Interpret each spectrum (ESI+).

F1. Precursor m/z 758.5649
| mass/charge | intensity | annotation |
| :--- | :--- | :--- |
| 175.150 | 5 |  |
| 184.072 | 100 | C5H15NO4P+ |
| 194.114 | 5 |  |
| 258.226 | 6 |  |
| 265.069 | 5 |  |
| 313.273 | 5 | C19H37O3+ |
| 339.113 | 6 |  |
| 351.129 | 6 |  |
| 535.355 | 5 |  |
| 575.504 | 13 | C37H67O4+ loss of C5H14NO4P |
| 647.446 | 5 |  |
| 685.445 | 5 |  |
| 701.505 | 6 |  |
| 754.542 | 5 |  |
| 755.547 | 5 |  |
| 756.479 | 5 |  |
| 756.561 | 5 |  |
| 758.561 | 7 | C42H81NO8P+ precursor |
-> PC 34:2, C42H80NO8P, [M+H]+; phosphatidylcholine by its class-specific fragments. Sum composition; the individual chains are not resolved. It comes off at 8.6 min.

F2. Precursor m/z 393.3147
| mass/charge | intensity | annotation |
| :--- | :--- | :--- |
| 195.117 | 27 | C15H15+ loss of C13H26O |
| 197.133 | 13 | C15H17+ loss of C13H24O |
| 207.116 | 18 | C16H15+ loss of C12H26O |
| 208.124 | 14 | C16H16+• |
| 209.133 | 33 | C16H17+ loss of C12H24O |
| 210.140 | 13 | C16H18+• |
| 211.147 | 15 | C16H19+ loss of C12H22O |
| 221.134 | 14 |  |
| 222.140 | 13 | C17H18+• |
| 223.148 | 25 | C17H19+ loss of C11H22O |
| 234.140 | 19 | C18H18+• |
| 235.148 | 42 | C18H19+ loss of C10H22O |
| 236.153 | 13 |  |
| 249.163 | 100 | C19H21+ loss of C9H20O |
| 250.171 | 64 | C19H22+• |
| 251.178 | 46 | C19H23+ loss of C9H18O |
| 375.305 | 44 | C28H39+ loss of H2O |
| 376.309 | 12 |  |
-> Ion formula probably C28H41O+. Estimated probability 0.86. It comes off at 8.8 min.

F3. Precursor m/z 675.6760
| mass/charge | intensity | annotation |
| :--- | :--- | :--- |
| 184.171 | 4 |  |
| 198.185 | 4 | C12H24NO+ |
| 219.211 | 2 |  |
| 222.232 | 2 |  |
| 240.233 | 5 |  |
| 247.244 | 3 |  |
| 254.247 | 4 | C16H32NO+ |
| 268.262 | 3 |  |
| 282.280 | 4 |  |
| 303.305 | 20 | C22H39+ |
| 304.307 | 7 |  |
| 321.316 | 37 | C22H41O+ |
| 322.318 | 8 |  |
| 338.342 | 100 | C22H44NO+ |
| 339.345 | 24 |  |
| 340.351 | 3 |  |
| 672.482 | 3 |  |
| 673.431 | 3 |  |
-> Ion formula C44H87N2O2+; adduct and structure open. Estimated probability 1.00. It comes off at 9.3 min.

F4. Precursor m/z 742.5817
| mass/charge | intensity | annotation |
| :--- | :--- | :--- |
| 241.070 | 3 |  |
| 259.245 | 13 |  |
| 260.246 | 3 |  |
| 262.251 | 5 |  |
| 264.268 | 5 | C18H34N+ |
| 276.268 | 100 | C19H34N+ |
| 277.271 | 17 |  |
| 286.275 | 21 | C17H36NO2+ |
| 287.279 | 3 |  |
| 294.278 | 11 | C19H36NO+ |
| 352.323 | 7 |  |
| 376.317 | 3 |  |
| 382.331 | 11 | C23H44NO3+ |
| 544.510 | 21 | C36H66NO2+ loss of C6H14O7 |
| 545.510 | 7 | C40H65+ loss of C2H15NO9 |
| 546.519 | 7 |  |
| 562.524 | 5 |  |
| 563.529 | 6 |  |
-> [M+H]+ of HexCer 36:2;O3, C42H79NO9. Estimated probability 0.95. It comes off at 9.9 min.

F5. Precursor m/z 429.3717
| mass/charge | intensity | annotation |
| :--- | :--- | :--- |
| 173.132 | 15 | C13H17+ |
| 175.110 | 15 |  |
| 177.091 | 66 | C11H13O2+ |
| 187.111 | 21 | C13H15O+ |
| 187.149 | 15 |  |
| 189.126 | 19 |  |
| 191.107 | 66 | C12H15O2+ |
| 192.108 | 15 |  |
| 201.125 | 17 |  |
| 204.112 | 15 |  |
| 205.122 | 100 | C13H17O2+ |
| 206.127 | 17 |  |
| 215.144 | 18 |  |
| 219.139 | 44 |  |
| 233.154 | 20 | C15H21O2+ loss of C14H28 |
| 261.185 | 14 | C17H25O2+ loss of C12H24 |
| 317.247 | 17 | C21H33O2+ loss of C8H16 |
| 429.373 | 33 | C29H49O2+ precursor |
-> Ion formula C29H49O2+; adduct and structure open. Estimated probability 0.95. It comes off at 10.1 min.

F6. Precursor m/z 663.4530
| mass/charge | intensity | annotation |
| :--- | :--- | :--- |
| 289.190 | 1 |  |
| 327.076 | 3 | C18H16O4P+ |
| 363.174 | 1 |  |
| 383.144 | 5 |  |
| 439.202 | 19 | C26H32O4P+ |
| 440.204 | 4 |  |
| 495.265 | 100 | C30H40O4P+ loss of C12H24 |
| 496.268 | 28 |  |
| 497.272 | 5 |  |
| 551.325 | 49 |  |
| 551.464 | 2 |  |
| 552.330 | 18 |  |
| 553.324 | 3 |  |
| 553.358 | 2 |  |
| 607.388 | 14 | C38H56O4P+ loss of C4H8 |
| 608.395 | 9 |  |
| 609.382 | 2 |  |
| 661.447 | 2 |  |
-> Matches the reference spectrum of Tris(2,4-di-tert-butylphenyl)phosphate. Formula C42H63O4P, ion [M+H]+, structure CC(C)(C)c1ccc(OP(=O)(Oc2ccc(C(C)(C)C)cc2C(C)(C)C)Oc2ccc(C(C)(C)C)cc2C(C)(C)C)c(C(C)(C)C)c1. It comes off at 11.3 min.

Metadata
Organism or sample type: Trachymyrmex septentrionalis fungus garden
Mass spectrometer: maXis
Material: fungus garden
Method: C18 reversed phase, ESI, maXis Q-TOF
Extract: dichloromethane/methanol
Dataset: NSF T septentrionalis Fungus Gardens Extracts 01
